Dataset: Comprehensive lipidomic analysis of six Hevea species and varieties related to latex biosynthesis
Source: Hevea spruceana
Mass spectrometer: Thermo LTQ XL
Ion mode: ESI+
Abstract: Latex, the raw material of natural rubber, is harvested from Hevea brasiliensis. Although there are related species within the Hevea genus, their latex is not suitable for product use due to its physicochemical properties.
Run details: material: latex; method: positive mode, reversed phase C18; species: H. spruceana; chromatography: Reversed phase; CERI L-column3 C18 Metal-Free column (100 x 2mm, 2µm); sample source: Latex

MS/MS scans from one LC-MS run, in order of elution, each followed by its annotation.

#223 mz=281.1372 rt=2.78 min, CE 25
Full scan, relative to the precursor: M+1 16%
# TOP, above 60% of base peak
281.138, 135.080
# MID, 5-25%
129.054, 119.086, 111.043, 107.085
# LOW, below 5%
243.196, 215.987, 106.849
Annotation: Composition C15H21O5+; not identified further. (p = 0.99).
Peak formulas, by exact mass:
- 281.138: precursor
- 135.080: C9H11O+
- 129.054: C6H9O3+
- 111.043: C6H7O2+
- 107.085: C8H11+
Structure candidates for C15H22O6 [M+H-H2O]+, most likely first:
- Cc1ccc(C2OC(CO)C(O)C(C(O)CO)O2)cc1C 0.10
- Cc1ccc(C2OCC(O)C(C(O)C(O)CO)O2)cc1C 0.05
- none of these 0.85

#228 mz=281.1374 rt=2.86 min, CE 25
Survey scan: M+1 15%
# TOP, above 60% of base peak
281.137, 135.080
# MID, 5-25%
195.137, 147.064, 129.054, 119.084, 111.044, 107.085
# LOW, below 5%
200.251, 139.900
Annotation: Composition C15H21O5+; not identified further. (p = 0.99).
Peak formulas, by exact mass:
- 281.137: precursor
- 195.137: C12H19O2+ loss of C3H2O3
- 147.064: C6H11O4+
- 135.080: C9H11O+
- 129.054: C6H9O3+
- 119.084: C9H11+
- 111.044: C6H7O2+
- 107.085: C8H11+
Structure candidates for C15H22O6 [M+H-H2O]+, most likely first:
- Cc1ccc(C2OC(CO)C(O)C(C(O)CO)O2)cc1C 0.10
- Cc1ccc(C2OCC(O)C(C(O)C(O)CO)O2)cc1C 0.05
- none of these 0.85

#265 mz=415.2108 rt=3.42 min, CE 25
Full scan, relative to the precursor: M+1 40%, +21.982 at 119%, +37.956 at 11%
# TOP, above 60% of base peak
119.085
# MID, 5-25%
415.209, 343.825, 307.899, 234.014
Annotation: Composition C24H31O6+; not identified further. (p = 0.92).
Peak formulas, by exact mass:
- 415.209: precursor
- 119.085: C9H11+
Structure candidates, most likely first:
- Schizandrin, COc1cc2c(c(OC)c1OC)-c1c(cc(OC)c(OC)c1OC)CC(C)(O)C(C)C2 as [M+H-H2O]+ 0.30
- Dimethyldibenzylidene sorbitol, Cc1ccc(C2OC3COC(c4ccc(C)c(C)c4)OC3C(C(O)CO)O2)cc1C as [M+H]+ 0.07
- CCc1ccc(C2OC3COC(c4ccc(CC)cc4)OC3C(C(O)CO)O2)cc1 as [M+H]+ 0.04
- none of these 0.59

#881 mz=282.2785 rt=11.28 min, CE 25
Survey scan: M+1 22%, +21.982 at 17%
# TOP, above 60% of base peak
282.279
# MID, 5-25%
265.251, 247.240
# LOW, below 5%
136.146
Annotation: Composition C18H36NO+; not identified further. (p = 0.99).
Peak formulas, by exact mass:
- 282.279: precursor
- 265.251: C18H33O+ loss of NH3
- 247.240: C18H31+ loss of H2O + NH3

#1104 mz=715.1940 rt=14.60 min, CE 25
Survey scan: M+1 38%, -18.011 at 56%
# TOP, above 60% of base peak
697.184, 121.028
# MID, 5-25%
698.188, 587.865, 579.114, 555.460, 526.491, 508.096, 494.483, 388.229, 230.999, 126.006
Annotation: Ion C27H31ClF3N10O8+; neutral C27H30ClF3N10O8, RDBE 16; structure open.
Peak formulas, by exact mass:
- 697.184: C27H29ClF3N10O7+ loss of H2O
- 579.114: C22H21ClFN8O8+

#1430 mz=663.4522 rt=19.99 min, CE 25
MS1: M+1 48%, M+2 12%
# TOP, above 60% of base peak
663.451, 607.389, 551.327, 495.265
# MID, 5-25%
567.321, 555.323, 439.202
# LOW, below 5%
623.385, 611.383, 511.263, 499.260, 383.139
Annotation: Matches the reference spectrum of Tris(2,4-di-tert-butylphenyl)phosphate. Formula C42H63O4P, ion [M+H]+, structure c1cc(OP(=O)(Oc2ccc(C(C)(C)C)cc2C(C)(C)C)Oc2ccc(C(C)(C)C)cc2C(C)(C)C)c(C(C)(C)C)cc1C(C)(C)C.
Peak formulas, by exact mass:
- 663.451: precursor
- 607.389: C38H56O4P+ loss of C4H8
- 551.327: C34H48O4P+
- 495.265: C30H40O4P+
- 383.139: C22H24O4P+

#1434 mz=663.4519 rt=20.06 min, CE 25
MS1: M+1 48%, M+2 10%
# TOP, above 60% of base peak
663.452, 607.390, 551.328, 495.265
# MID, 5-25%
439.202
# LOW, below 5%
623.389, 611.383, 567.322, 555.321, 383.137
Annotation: Level 2: Tris(2,4-di-tert-butylphenyl)phosphate | C42H63O4P | [M+H]+ | CC(C)(C)c1ccc(OP(=O)(Oc2ccc(C(C)(C)C)cc2C(C)(C)C)Oc2ccc(C(C)(C)C)cc2C(C)(C)C)c(C(C)(C)C)c1.
Peak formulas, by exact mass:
- 663.452: precursor
- 607.390: C38H56O4P+ loss of C4H8
- 495.265: C30H40O4P+
- 439.202: C26H32O4P+

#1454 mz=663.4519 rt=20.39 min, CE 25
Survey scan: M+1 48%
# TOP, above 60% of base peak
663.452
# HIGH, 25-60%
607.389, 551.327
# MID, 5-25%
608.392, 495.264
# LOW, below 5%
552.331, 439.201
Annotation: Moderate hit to Tris(2,4-di-tert-butylphenyl)phosphate, CC(C)(C)c1ccc(OP(=O)(Oc2ccc(C(C)(C)C)cc2C(C)(C)C)Oc2ccc(C(C)(C)C)cc2C(C)(C)C)c(C(C)(C)C)c1; C42H63O4P as [M+H]+. The formula is firmer than the structure.
Peak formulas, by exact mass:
- 663.452: precursor
- 607.389: C38H56O4P+ loss of C4H8
- 551.327: C34H48O4P+
- 495.264: C30H40O4P+
- 439.201: C26H32O4P+

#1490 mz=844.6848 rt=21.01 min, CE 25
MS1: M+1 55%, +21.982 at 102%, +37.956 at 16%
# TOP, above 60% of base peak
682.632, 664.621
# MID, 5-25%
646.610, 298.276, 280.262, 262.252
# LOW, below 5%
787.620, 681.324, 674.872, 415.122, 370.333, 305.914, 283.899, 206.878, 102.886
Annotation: Likely formula C48H93NO10 ([M+H]+, ion C48H94NO10+). Class: Sphingolipids. (p = 0.98).
Peak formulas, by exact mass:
- 682.632: C42H84NO5+
- 664.621: C42H82NO4+
- 646.610: C42H80NO3+
- 280.262: C18H34NO+
- 262.252: C18H32N+

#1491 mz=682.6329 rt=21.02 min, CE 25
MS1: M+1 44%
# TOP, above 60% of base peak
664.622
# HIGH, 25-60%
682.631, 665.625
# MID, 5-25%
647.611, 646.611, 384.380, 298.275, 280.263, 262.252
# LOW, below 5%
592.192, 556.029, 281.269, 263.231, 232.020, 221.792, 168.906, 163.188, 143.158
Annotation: Likely formula C42H83NO5 ([M+H]+, ion C42H84NO5+). (p = 0.97).
Peak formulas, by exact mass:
- 682.631: precursor
- 664.622: C42H82NO4+ loss of H2O
- 646.611: C42H80NO3+ loss of 2 H2O
- 262.252: C18H32N+

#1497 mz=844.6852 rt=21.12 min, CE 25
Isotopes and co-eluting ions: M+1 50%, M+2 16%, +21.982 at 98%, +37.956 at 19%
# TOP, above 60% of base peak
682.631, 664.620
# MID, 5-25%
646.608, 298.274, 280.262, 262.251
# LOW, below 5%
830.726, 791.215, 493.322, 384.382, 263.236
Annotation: Likely formula C48H93NO10 ([M+H]+, ion C48H94NO10+). Class: Sphingolipids. (p = 0.99).
Peak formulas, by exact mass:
- 682.631: C42H84NO5+
- 664.620: C42H82NO4+
- 646.608: C42H80NO3+
- 280.262: C18H34NO+
- 262.251: C18H32N+

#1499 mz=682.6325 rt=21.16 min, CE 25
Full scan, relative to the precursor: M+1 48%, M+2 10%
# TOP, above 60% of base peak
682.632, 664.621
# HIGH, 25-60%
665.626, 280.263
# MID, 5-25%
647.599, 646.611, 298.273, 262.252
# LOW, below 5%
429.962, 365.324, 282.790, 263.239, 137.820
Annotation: Likely formula C42H83NO5 ([M+H]+, ion C42H84NO5+). Class: Sphingolipids. (p = 0.96).
Peak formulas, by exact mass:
- 682.632: precursor
- 664.621: C42H82NO4+ loss of H2O
- 646.611: C42H80NO3+ loss of 2 H2O
- 298.273: C18H36NO2+
- 262.252: C18H32N+
